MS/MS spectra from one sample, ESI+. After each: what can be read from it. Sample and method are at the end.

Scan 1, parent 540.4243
43.0537:13[C3H7+] 62.0586:15 70.0718:6 77.0356:16 81.0698:63[C6H9+] 87.0422:14 95.0843:10 97.1001:14[C7H13+] 102.0909:100[C5H12NO+] 123.1160:63[C9H15+] 128.1049:10 144.0802:8[C10H10N+] 161.1347:3 219.1500:5 283.2638:92[C18H35O2+] 283.7286:6 284.2597:4 340.3204:58[C21H42NO2+] 366.3402:3 367.3403:8
-> Likely formula C31H57NO6 ([M+H]+, ion C31H58NO6+). Class: Fatty Acyls. It comes off at 498 s.
Chance of each structure for C31H57NO6 [M+H]+: CCCCCCCCCCCCCCCC(=O)OCCN1C(C)(C)CC(OC(=O)CCC(=O)O)CC1(C)C (in silico) 0.23; something else 0.77

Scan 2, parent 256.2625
41.0379:50[C3H5+] 43.0542:100[C3H7+] 44.0121:9[CH2NO+] 55.0542:22[C4H7+] 57.0699:44[C4H9+] 60.0433:5 69.0687:8 71.0485:5[C4H7O+] 74.0594:10[C3H8NO+] 81.0694:4 88.0756:18[C4H10NO+] 102.0906:4 116.1049:4
-> Likely formula C16H33NO ([M+H]+, ion C16H34NO+). It comes off at 499 s.

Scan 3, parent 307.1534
41.0377:12[C3H5+] 43.0542:26[C3H7+] 55.0537:100[C4H7+] 57.0695:28[C4H9+] 68.9968:12[C3HO2+] 69.0693:28[C5H9+] 79.0538:11[C6H7+] 91.0537:23[C7H7+] 103.0538:17[C8H7+] 105.0345:12 105.0694:10[C8H9+] 107.0485:14[C7H7O+] 109.1009:9[C8H13+] 117.0711:17 118.0398:18 119.0487:12[C8H7O+] 121.0271:12 131.0473:13 133.0650:9[C9H9O+] 135.0423:18 145.0643:11[C10H9O+] 147.0444:18[C9H7O2+] 148.0523:11[C9H8O2+•] 157.0279:26 162.0310:25[C9H6O3+•] 163.0393:39[C9H7O3+] 171.0443:16 173.0245:22 174.0313:11[C10H6O3+•] 175.0382:100[C10H7O3+] 187.0382:76 189.0183:9 189.0547:34[C11H9O3+] 191.0324:22 201.0543:28 203.0342:10
-> Likely formula C17H22O5 ([M+H]+, ion C17H23O5+). It comes off at 500 s.
Chance of each structure for C17H22O5 [M+H]+: CCCCCCCC1CC2=CC(=O)C(C(=O)O)=C(O)C2=CO1 0.15; something else 0.85

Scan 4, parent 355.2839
57.0685:18 67.0530:43 69.0688:61[C5H9+] 71.0853:17[C5H11+] 81.0692:87[C6H9+] 83.0862:57[C6H11+] 85.1021:10 93.0696:16[C7H9+] 95.0856:100[C7H11+] 97.1004:56[C7H13+] 99.0805:21[C6H11O+] 105.0664:15 109.1005:57[C8H13+] 111.0803:15[C7H11O+] 113.0968:19[C7H13O+] 115.0753:8[C6H11O2+] 119.0842:18 121.1027:24 123.0428:10 123.1159:63[C9H15+] 125.0946:9 133.1016:43[C10H13+] 135.1169:18[C10H15+] 137.0940:14 137.1341:23 147.1179:24 149.1311:18 161.1334:40 175.1472:9[C13H19+] 189.1650:9 193.1599:14 245.2279:51 263.2362:29[C18H31O+] 337.1011:9 337.2719:31[C21H37O3+] 355.2850:21[C21H39O4+ precursor]
-> Likely formula C21H38O4 ([M+H]+, ion C21H39O4+). Class: Fatty Acyls. It comes off at 500 s.

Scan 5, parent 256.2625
41.0376:31[C3H5+] 43.0541:100[C3H7+] 44.0120:9 44.0191:2 44.0487:3 55.0523:7 56.0489:2 57.0697:35[C4H9+] 59.0354:7 69.0687:7 71.0851:4 74.0601:8[C3H8NO+] 81.0701:7[C6H9+] 82.0655:4 88.0759:9[C4H10NO+] 100.0770:2 102.0907:2
-> Composition C16H34NO+; not identified further. It comes off at 501 s.

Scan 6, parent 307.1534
175.0386:12[C10H7O3+] 187.0378:10 189.0551:4[C11H9O3+] 271.1330:14[C17H19O3+] 289.1436:100[C17H21O4+] 290.1485:3
-> Likely formula C17H22O5 ([M+H]+, ion C17H23O5+). It comes off at 501 s.

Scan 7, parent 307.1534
41.0378:29[C3H5+] 43.0538:7[C3H7+] 55.0175:7[C3H3O+] 55.0540:100[C4H7+] 57.0706:11[C4H9+] 67.0538:16[C5H7+] 69.0692:40[C5H9+] 71.0130:7[C3H3O2+] 79.0539:16[C6H7+] 81.0701:25[C6H9+] 91.0537:10[C7H7+] 103.0547:17[C8H7+] 105.0700:9[C8H9+] 115.0541:8[C9H7+] 117.0709:11 119.0499:22[C8H7O+] 131.0488:23[C9H7O+] 135.0457:9 145.0637:20[C10H9O+] 146.0326:9 148.0517:6 157.0287:17 159.0442:9[C10H7O2+] 163.0399:29 171.0442:6 173.0231:22 173.0606:13 174.0312:11[C10H6O3+•] 175.0392:83[C10H7O3+] 177.0491:6 187.0381:60 189.0535:10[C11H9O3+] 191.0332:25[C10H7O4+] 201.0545:36 203.0340:6 289.1412:12
-> Likely formula C17H22O5 ([M+H]+, ion C17H23O5+). It comes off at 501 s.
Chance of each structure for C17H22O5 [M+H]+: CCCCCCCC1CC2=CC(=O)C(C(=O)O)=C(O)C2=CO1 0.15; something else 0.85

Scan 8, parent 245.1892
41.0379:11[C3H5+] 43.0179:24[C2H3O+] 43.0545:4[C3H7+] 55.0543:20[C4H7+] 57.0330:38[C3H5O+] 65.0387:12[C5H5+] 67.0550:14[C5H7+] 69.0689:8[C5H9+] 77.0386:29[C6H5+] 79.0540:23[C6H7+] 81.0333:5[C5H5O+] 81.0700:10[C6H9+] 91.0538:100[C7H7+] 93.0690:10[C7H9+] 104.0627:5 105.0699:36[C8H9+] 106.0763:4 107.0490:5[C7H7O+] 107.0853:23[C8H11+] 109.0649:5[C7H9O+] 115.0540:8[C9H7+] 116.0602:5 117.0689:10[C9H9+] 119.0845:14[C9H11+] 120.0926:4 128.0620:26[C10H8+•] 129.0688:14[C10H9+] 131.0847:17[C10H11+] 133.1012:8[C10H13+] 141.0689:9 142.0772:4 143.0850:13[C11H11+] 144.0934:5 156.0944:4 157.1021:7 158.1087:10
-> Likely formula C17H24O ([M+H]+, ion C17H25O+). It comes off at 501 s.

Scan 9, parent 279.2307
43.0180:9[C2H3O+] 55.0535:6[C4H7+] 57.0326:9[C3H5O+] 67.0544:68[C5H7+] 69.0692:12[C5H9+] 71.0503:5 71.0858:4 74.0598:2 79.0540:6[C6H7+] 81.0697:100[C6H9+] 83.0527:3 83.0859:4 93.0698:7[C7H9+] 95.0853:89[C7H11+] 101.0598:2 107.0849:10[C8H11+] 109.1008:41[C8H13+] 111.0806:2 121.1029:7 123.1163:28[C9H15+] 125.0947:2 131.0866:3 133.1007:5[C10H13+] 135.1164:7[C10H15+] 137.1342:5 145.1017:5[C11H13+] 147.1162:12[C11H15+] 149.0214:4 149.0972:5 149.1307:4 151.1129:3 159.1187:4 171.1167:2 173.1330:5 188.1160:2 223.1693:2
-> Composition C18H31O2+; not identified further. Class: Fatty Acyls. It comes off at 502 s.

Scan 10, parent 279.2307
41.0381:11 43.0178:6 43.0544:8 55.0541:18[C4H7+] 65.0395:3 67.0538:100[C5H7+] 69.0694:6[C5H9+] 79.0540:29[C6H7+] 81.0699:81[C6H9+] 83.0866:4 91.0535:2 93.0700:10[C7H9+] 95.0854:30[C7H11+] 97.0627:2 105.0697:3 109.1001:5[C8H13+]
-> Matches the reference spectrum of FA 18:3: C18H30O2, ion [M+H]+. Belongs to fatty acid. It comes off at 502 s.

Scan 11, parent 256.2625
41.0382:47[C3H5+] 43.0538:100[C3H7+] 45.0337:5[C2H5O+] 55.0537:23[C4H7+] 57.0694:31[C4H9+] 68.0499:6[C4H6N+] 71.0852:13[C5H11+] 74.0589:9 88.0766:27 127.0391:3
-> Composition C16H34NO+; not identified further. It comes off at 503 s.

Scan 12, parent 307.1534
175.0378:14[C10H7O3+] 187.0388:5 201.0545:2 271.1331:14[C17H19O3+] 289.1430:100[C17H21O4+]
-> Likely formula C17H22O5 ([M+H]+, ion C17H23O5+). It comes off at 503 s.

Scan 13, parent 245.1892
57.0327:100[C3H5O+] 81.0699:18[C6H9+] 85.0640:19[C5H9O+] 95.0848:13[C7H11+] 96.0558:5 99.0791:16 105.0686:8 107.0855:20[C8H11+] 109.1005:16[C8H13+] 111.0806:31[C7H11O+] 119.0859:14[C9H11+] 121.0991:12 123.0787:5 125.0961:4[C8H13O+] 131.0867:5 133.0997:20 135.1177:17 137.0962:17[C9H13O+] 143.0862:4[C11H11+] 145.1008:24[C11H13+] 147.1161:11[C11H15+] 149.0936:5 157.0979:6 159.1169:8[C12H15+] 161.0955:5[C11H13O+] 161.1332:18 173.1330:71[C13H17+] 175.1098:5 185.1293:15 187.1463:16 189.1270:5[C13H17O+] 189.1640:10[C14H21+] 199.1479:10[C15H19+] 225.1615:4 227.1796:14[C17H23+] 245.1889:55[C17H25O+ precursor]
-> Composition C17H25O+; not identified further. It comes off at 504 s.

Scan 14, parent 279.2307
43.0177:9[C2H3O+] 43.0540:5[C3H7+] 45.0313:3 55.0543:9[C4H7+] 57.0320:2 57.0695:14[C4H9+] 67.0539:64[C5H7+] 69.0686:3 71.0499:3 81.0699:100[C6H9+] 85.0640:5[C5H9O+] 91.0552:5 93.0705:11[C7H9+] 95.0851:85[C7H11+] 97.0627:3 107.0850:9[C8H11+] 109.1009:35[C8H13+] 111.0806:4[C7H11O+] 121.1025:3 123.0773:5 123.1157:15[C9H15+] 127.0739:4 131.0846:3 135.0789:7 135.1170:8[C10H15+] 137.0595:37[C8H9O2+] 137.1326:3 145.1026:9 153.0907:2 163.0748:9 176.0847:3 177.1271:5[C12H17O+] 191.1430:3 249.1880:5 261.1154:4 279.2326:5[C18H31O2+ precursor]
-> Composition C18H31O2+; not identified further. Class: Fatty Acyls. It comes off at 504 s.

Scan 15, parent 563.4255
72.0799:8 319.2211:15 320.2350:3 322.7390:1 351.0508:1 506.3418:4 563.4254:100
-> No confident match or formula. It comes off at 505 s.

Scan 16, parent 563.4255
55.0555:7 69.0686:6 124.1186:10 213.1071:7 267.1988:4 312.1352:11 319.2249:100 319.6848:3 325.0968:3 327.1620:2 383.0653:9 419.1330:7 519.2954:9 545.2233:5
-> No annotation. It comes off at 505 s.

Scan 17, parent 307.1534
41.0376:50[C3H5+] 43.0542:28[C3H7+] 55.0537:100[C4H7+] 57.0332:12[C3H5O+] 67.0555:9 68.9970:19[C3HO2+] 69.0688:43[C5H9+] 79.0540:18[C6H7+] 91.0542:20[C7H7+] 103.0536:12[C8H7+] 105.0704:24[C8H9+] 107.0489:10[C7H7O+] 115.0533:14[C9H7+] 117.0694:12[C9H9+] 118.0417:12[C8H6O+•] 119.0491:29[C8H7O+] 121.0648:9[C8H9O+] 127.0544:14[C10H7+] 131.0484:10[C9H7O+] 133.0652:10[C9H9O+] 134.0356:9 135.0432:13[C8H7O2+] 147.0823:10 148.0516:10 157.0269:14 162.0305:21[C9H6O3+•] 163.0383:17[C9H7O3+] 171.0447:15 173.0253:17 173.0578:10 175.0382:90[C10H7O3+] 187.0375:63 189.0177:11 189.0528:16 191.0309:16 201.0541:45
-> Likely formula C17H22O5 ([M+H]+, ion C17H23O5+). It comes off at 506 s.
Chance of each structure for C17H22O5 [M+H]+: CCCCCCCC1CC2=CC(=O)C(C(=O)O)=C(O)C2=CO1 0.15; something else 0.85

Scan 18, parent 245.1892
57.0330:87[C3H5O+] 73.0629:8 85.0669:7 91.0534:11[C7H7+] 105.0700:6[C8H9+] 107.0850:7[C8H11+] 109.1005:17[C8H13+] 111.0803:30[C7H11O+] 115.0567:5 119.0653:7 119.0819:7 121.1029:4 125.0969:8 129.0670:5 131.0866:7 133.1010:23[C10H13+] 135.1152:14 137.0940:31 137.1301:7 145.0984:16 147.1120:4 149.0932:6 151.1090:7 161.1309:27 171.1166:17[C13H15+] 173.1328:100[C13H17+] 175.1091:4 177.1293:5 184.1223:4 185.1324:22[C14H17+] 187.1457:17 189.1624:14 199.1471:13[C15H19+] 203.1423:4[C14H19O+] 227.1792:26[C17H23+] 245.1908:64[C17H25O+ precursor]
-> Composition C17H25O+; not identified further. It comes off at 506 s.

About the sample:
Species: Penicillium atrosanguineum
Acquired on: 6545 Q-TOF LC/MS
Preparation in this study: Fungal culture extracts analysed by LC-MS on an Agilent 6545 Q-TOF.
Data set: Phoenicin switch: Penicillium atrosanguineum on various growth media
